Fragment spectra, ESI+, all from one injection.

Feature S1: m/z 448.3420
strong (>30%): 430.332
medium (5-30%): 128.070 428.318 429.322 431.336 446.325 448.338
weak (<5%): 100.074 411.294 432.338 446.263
Ion formula C27H46NO4+; adduct and structure open. Likely class: Steroids and steroid derivatives. (p = 1.00). Elutes at 3.0 min.
Peak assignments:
  100.074: C5H10NO+
  128.070: C6H10NO2+
  430.332: C27H44NO3+ loss of H2O
  448.338: C27H46NO4+ (precursor)

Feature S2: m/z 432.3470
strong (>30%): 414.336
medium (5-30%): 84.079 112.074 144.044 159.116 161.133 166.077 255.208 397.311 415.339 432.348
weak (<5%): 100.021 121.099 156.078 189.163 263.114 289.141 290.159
Ion C27H46NO3+, likely [M+H]+ of C27H45NO3; structure open. Likely class: Steroids and steroid derivatives. (p = 0.91). Elutes at 3.1 min.
Chance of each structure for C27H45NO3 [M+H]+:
  CC1CNC2C(C)C3C(CC4C5CCC6CC(O)CCC6(C)C5CCC43C)OC2(O)C1, p=35%
  CC1CNC2(CC1O)OC1CC3C4CCC5CC(O)CCC5(C)C4CCC3(C)C1C2C, p=6%
  Peimine, CC1CCC2N(C1)CC1C3CC4C(CC(O)C5CC(O)CCC54C)C3CCC1C2(C)O, p=3%
  none of these, p=56%
Peak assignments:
  112.074: C6H10NO+
  144.044: C9H6NO+
  159.116: C12H15+
  189.163: C14H21+
  255.208: C19H27+ loss of C8H19NO3
  397.311: C27H41O2+ loss of H2O + NH3
  414.336: C27H44NO2+ loss of H2O
  432.348: C27H46NO3+ (precursor)

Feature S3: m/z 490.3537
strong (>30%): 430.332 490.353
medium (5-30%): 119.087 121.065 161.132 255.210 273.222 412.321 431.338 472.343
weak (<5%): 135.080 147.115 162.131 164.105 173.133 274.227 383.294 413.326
Ion C29H48NO5+, likely [M+H]+ of C29H47NO5; structure open. Likely class: Steroids and steroid derivatives. (p = 0.91). Elutes at 3.1 min.
Chance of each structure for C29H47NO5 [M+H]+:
  CC(=O)OC1CC(CO)CNC12OC1CC3C4CCC5CC(O)CCC5(C)C4CCC3(C)C1C2C (in silico), p=15%
  CC(=O)OC1CCC2(C)C(CCC3C2CCC2(C)C3CC3OC4(NCC(CO)CC4O)C(C)C32)C1 (in silico), p=3%
  none of these, p=82%
Peak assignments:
  121.065: C8H9O+
  135.080: C9H11O+
  161.132: C12H17+
  164.105: C10H14NO+
  255.210: C19H27+
  383.294: C26H39O2+ loss of C3H9NO3
  412.321: C27H42NO2+ loss of C2H6O3
  430.332: C27H44NO3+ loss of C2H4O2
  472.343: C29H46NO4+ loss of H2O
  490.353: C29H48NO5+ (precursor)

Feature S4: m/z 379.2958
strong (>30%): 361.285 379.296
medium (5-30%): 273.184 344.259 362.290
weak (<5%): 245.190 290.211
Ion C22H39N2O3+, likely [M+H]+ of C22H38N2O3; structure open. (p = 0.79). Elutes at 3.3 min.
Peak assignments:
  290.211: C18H28NO2+ loss of C4H11NO
  344.259: C22H34NO2+ loss of H2O + NH3
  361.285: C22H37N2O2+ loss of H2O
  379.296: C22H39N2O3+ (precursor)

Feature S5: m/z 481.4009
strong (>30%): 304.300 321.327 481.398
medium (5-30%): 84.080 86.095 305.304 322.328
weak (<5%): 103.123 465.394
Ion formula C28H53N2O4+; adduct and structure open. (p = 0.96). Elutes at 3.4 min.
Peak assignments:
  84.080: C5H10N+
  86.095: C5H12N+
  103.123: C5H15N2+
  304.300: C21H38N+ loss of C7H15NO4
  321.327: C21H41N2+ loss of C7H12O4
  481.398: C28H53N2O4+ (precursor)

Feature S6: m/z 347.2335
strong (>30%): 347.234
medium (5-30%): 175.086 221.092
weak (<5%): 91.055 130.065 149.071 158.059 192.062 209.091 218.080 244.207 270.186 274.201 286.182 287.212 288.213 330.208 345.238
Ion formula C20H31N2O3+; adduct and structure open. (p = 0.99). Elutes at 3.6 min.
Peak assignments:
  130.065: C9H8N+
  149.071: C8H9N2O+ loss of C12H22O2
  158.059: C10H8NO+ loss of C10H23NO2
  175.086: C10H11N2O+ loss of C10H20O2
  209.091: C10H13N2O3+ loss of C10H18
  218.080: C12H12NO3+ loss of C8H19N
  221.092: C11H13N2O3+ loss of C9H18
  244.207: C17H26N+ loss of C3H5NO3
  270.186: C18H24NO+ loss of C2H7NO2
  287.212: C18H27N2O+ loss of C2H4O2
  347.234: C20H31N2O3+ (precursor)

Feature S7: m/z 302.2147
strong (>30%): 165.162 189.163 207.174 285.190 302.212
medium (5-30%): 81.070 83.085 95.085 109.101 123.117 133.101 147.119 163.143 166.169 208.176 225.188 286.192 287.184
Ion formula C16H32NO2S+; adduct and structure open. (p = 0.97). Elutes at 3.7 min.
Peak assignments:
  81.070: C6H9+
  83.085: C6H11+
  95.085: C7H11+
  109.101: C8H13+ loss of C8H19NO2S
  123.117: C9H15+ loss of C7H17NO2S
  133.101: C10H13+ loss of C6H19NO2S
  147.119: C8H19S+ loss of C8H13NO2
  165.162: C12H21+ loss of C4H11NO2S
  189.163: C14H21+ loss of C2H11NO2S
  207.174: C14H23O+ loss of C2H9NOS
  302.212: C16H32NO2S+ (precursor)

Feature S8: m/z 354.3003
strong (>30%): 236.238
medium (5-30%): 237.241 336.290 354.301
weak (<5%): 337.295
Ion C21H40NO3+, likely [M+H]+ of C21H39NO3; structure open. (p = 0.88). Elutes at 3.7 min.
Peak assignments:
  236.238: C16H30N+ loss of C5H10O3
  336.290: C21H38NO2+ loss of H2O
  354.301: C21H40NO3+ (precursor)

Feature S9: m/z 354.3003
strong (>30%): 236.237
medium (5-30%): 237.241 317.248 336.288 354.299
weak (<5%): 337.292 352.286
Ion C21H40NO3+, likely [M+H]+ of C21H39NO3; structure open. (p = 0.88). Elutes at 3.7 min.
Peak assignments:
  236.237: C16H30N+ loss of C5H10O3
  336.288: C21H38NO2+ loss of H2O
  354.299: C21H40NO3+ (precursor)

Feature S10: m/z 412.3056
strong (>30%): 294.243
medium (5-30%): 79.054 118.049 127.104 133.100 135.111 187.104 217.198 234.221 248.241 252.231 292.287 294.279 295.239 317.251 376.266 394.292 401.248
Ion formula C23H42NO5+; adduct and structure open. (p = 0.98). Elutes at 3.8 min.
Chance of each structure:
  Gemeprost, CCCCC(C)(C)C(O)C=CC1C(O)CC(=O)C1CCCCC=CC(=O)OC as [M+NH4]+, p=10%
  CC(C)C(CC1OC(C)(C)N(C(=O)OC(C)(C)C)C1CC1CCCCC1)C(=O)O as [M+H]+, p=3%
  none of these, p=87%
Peak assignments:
  79.054: C6H7+
  118.049: C4H8NO3+
  133.100: C10H13+
  234.221: C16H28N+ loss of C7H14O5
  252.231: C16H30NO+ loss of C7H12O4
  294.243: C18H32NO2+ loss of C5H10O3
  294.279: C19H36NO+ loss of C4H6O4
  295.239: C22H31+ loss of CH11NO5
  394.292: C23H40NO4+ loss of H2O

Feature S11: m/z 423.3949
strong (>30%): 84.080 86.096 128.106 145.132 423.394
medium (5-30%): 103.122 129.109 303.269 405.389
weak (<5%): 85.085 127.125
Ion formula probably C26H51N2O2+. (p = 0.72). Elutes at 3.8 min.
Peak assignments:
  84.080: C5H10N+
  86.096: C5H12N+
  103.122: C5H15N2+
  128.106: C7H14NO+
  145.132: C7H17N2O+
  423.394: C26H51N2O2+ (precursor)

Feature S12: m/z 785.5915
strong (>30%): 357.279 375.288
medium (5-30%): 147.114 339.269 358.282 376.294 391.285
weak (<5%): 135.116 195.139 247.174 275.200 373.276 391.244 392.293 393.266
Ion formula C48H81O8+; adduct and structure open. Likely class: Steroids and steroid derivatives. (p = 1.00). Elutes at 3.9 min.
Peak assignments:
  135.116: C10H15+
  339.269: C24H35O+
  357.279: C24H37O2+
  375.288: C24H39O3+
  391.285: C24H39O4+

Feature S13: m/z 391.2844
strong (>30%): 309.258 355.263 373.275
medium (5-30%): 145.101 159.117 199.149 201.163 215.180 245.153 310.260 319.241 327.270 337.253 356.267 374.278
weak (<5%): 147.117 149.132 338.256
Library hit: 12-Ketolithocholic acid; C24H38O4; [M+H]+; CC(CCC(=O)O)C1CCC2C3CCC4CC(O)CCC4(C)C3CC(=O)C12C. No standard was run, so an isomer is possible. Class: Lipids and lipid-like molecules > Steroids and steroid derivatives. Elutes at 3.9 min.
Peak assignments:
  145.101: C11H13+
  147.117: C11H15+
  149.132: C11H17+
  159.117: C12H15+
  199.149: C15H19+ loss of C9H20O4
  201.163: C15H21+ loss of C9H18O4
  215.180: C16H23+ loss of C8H16O4
  245.153: C16H21O2+ loss of C8H18O2
  309.258: C23H33+ loss of CH6O4
  319.241: C24H31+ loss of H8O4
  337.253: C24H33O+ loss of 3 H2O
  355.263: C24H35O2+ loss of 2 H2O
  373.275: C24H37O3+ loss of H2O

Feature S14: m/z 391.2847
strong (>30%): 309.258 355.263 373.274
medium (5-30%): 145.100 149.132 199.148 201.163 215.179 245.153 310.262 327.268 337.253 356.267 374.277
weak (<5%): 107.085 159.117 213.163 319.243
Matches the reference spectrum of 12-Ketolithocholic acid. Formula C24H38O4, ion [M+H]+, structure CC(CCC(=O)O)C1CCC2C3CCC4CC(O)CCC4(C)C3CC(=O)C12C. Belongs to Lipids and lipid-like molecules > Steroids and steroid derivatives. Elutes at 3.9 min.
Peak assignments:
  107.085: C8H11+
  145.100: C11H13+
  149.132: C11H17+
  159.117: C12H15+
  199.148: C15H19+ loss of C9H20O4
  201.163: C15H21+ loss of C9H18O4
  213.163: C16H21+ loss of C8H18O4
  215.179: C16H23+ loss of C8H16O4
  245.153: C16H21O2+ loss of C8H18O2
  309.258: C23H33+ loss of CH6O4
  319.243: C24H31+ loss of H8O4
  327.268: C23H35O+ loss of CH2O2 + H2O
  337.253: C24H33O+ loss of 3 H2O
  355.263: C24H35O2+ loss of 2 H2O
  373.274: C24H37O3+ loss of H2O

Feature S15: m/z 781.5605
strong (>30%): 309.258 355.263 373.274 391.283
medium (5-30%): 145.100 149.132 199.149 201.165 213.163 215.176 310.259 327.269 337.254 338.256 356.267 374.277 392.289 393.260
Ion formula C48H77O8+; adduct and structure open. Likely class: Steroids and steroid derivatives. (p = 1.00). Elutes at 3.9 min.
Peak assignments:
  145.100: C11H13+
  149.132: C11H17+
  213.163: C16H21+
  309.258: C23H33+
  327.269: C23H35O+
  337.254: C24H33O+
  355.263: C24H35O2+
  373.274: C24H37O3+
  391.283: C24H39O4+
  393.260: C23H37O5+

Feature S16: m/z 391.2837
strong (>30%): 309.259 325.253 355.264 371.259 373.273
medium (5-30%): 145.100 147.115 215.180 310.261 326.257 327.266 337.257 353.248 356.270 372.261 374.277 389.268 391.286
Ion formula C24H39O4+; adduct and structure open. Likely class: Steroids and steroid derivatives. (p = 1.00). Elutes at 4.0 min.
Peak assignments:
  145.100: C11H13+
  147.115: C11H15+
  215.180: C16H23+ loss of C8H16O4
  325.253: C23H33O+ loss of CH6O3
  327.266: C23H35O+ loss of CH2O2 + H2O
  355.264: C24H35O2+ loss of 2 H2O
  356.270: C24H36O2+•
  373.273: C24H37O3+ loss of H2O
  391.286: C24H39O4+ (precursor)

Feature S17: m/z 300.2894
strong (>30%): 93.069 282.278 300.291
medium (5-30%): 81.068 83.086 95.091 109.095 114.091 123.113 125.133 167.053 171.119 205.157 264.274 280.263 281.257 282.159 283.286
Ion formula C18H38NO2+; adduct and structure open. (p = 0.99). Elutes at 4.2 min.
Peak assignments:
  83.086: C6H11+
  93.069: C7H9+
  114.091: C6H12NO+ loss of C12H26O
  282.278: C18H36NO+ loss of H2O
  300.291: C18H38NO2+ (precursor)

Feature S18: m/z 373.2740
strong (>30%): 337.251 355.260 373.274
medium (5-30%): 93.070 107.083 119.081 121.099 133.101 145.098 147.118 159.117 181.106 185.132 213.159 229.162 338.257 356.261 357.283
Ion formula C24H37O3+; adduct and structure open. Possibly formed in the source. (p = 1.00). Elutes at 4.3 min.
Peak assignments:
  93.070: C7H9+
  133.101: C10H13+
  185.132: C14H17+ loss of C10H20O3
  337.251: C24H33O+ loss of 2 H2O
  338.257: C24H34O+•
  355.260: C24H35O2+ loss of H2O
  373.274: C24H37O3+ (precursor)

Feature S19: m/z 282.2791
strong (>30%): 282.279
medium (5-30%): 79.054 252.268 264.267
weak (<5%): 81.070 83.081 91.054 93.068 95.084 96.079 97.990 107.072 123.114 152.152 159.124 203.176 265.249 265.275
Ion formula C18H36NO+; adduct and structure open. (p = 1.00). Elutes at 4.4 min.
Peak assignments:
  79.054: C6H7+
  81.070: C6H9+
  91.054: C7H7+ loss of C11H29NO
  93.068: C7H9+ loss of C11H27NO
  95.084: C7H11+ loss of C11H25NO
  252.268: C17H34N+ loss of CH2O
  264.267: C18H34N+ loss of H2O
  282.279: C18H36NO+ (precursor)

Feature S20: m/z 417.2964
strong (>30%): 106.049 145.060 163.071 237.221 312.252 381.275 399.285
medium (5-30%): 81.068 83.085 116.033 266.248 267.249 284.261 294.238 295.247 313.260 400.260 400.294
Ion C21H41N2O6+, likely [M+H]+ of C21H40N2O6; structure open. (p = 0.96). Elutes at 4.5 min.
Chance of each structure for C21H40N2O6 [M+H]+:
  CCCCCCCCCCCCCC(O)CC(=O)NCC(=O)NC(CO)C(=O)O (in silico), p=15%
  CC(C)CCCCCCCCCCC(O)CC(=O)NCC(=O)NC(CO)C(=O)O (in silico), p=6%
  none of these, p=79%
Peak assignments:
  83.085: C6H11+
  106.049: C3H8NO3+
  116.033: C4H6NO3+
  145.060: C5H9N2O3+
  163.071: C5H11N2O4+
  237.221: C16H29O+ loss of C5H12N2O5
  266.248: C17H32NO+ loss of C4H9NO5
  312.252: C18H34NO3+ loss of C3H7NO3
  381.275: C21H37N2O4+ loss of 2 H2O
  399.285: C21H39N2O5+ loss of H2O

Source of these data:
Source: Homo sapiens
MS platform: maXis
This injection: method: reverse phase C18, ESI positive, maXis II; clinical group: healthy; material: feces; extract: methanol-water (1:1)
Study: twin study
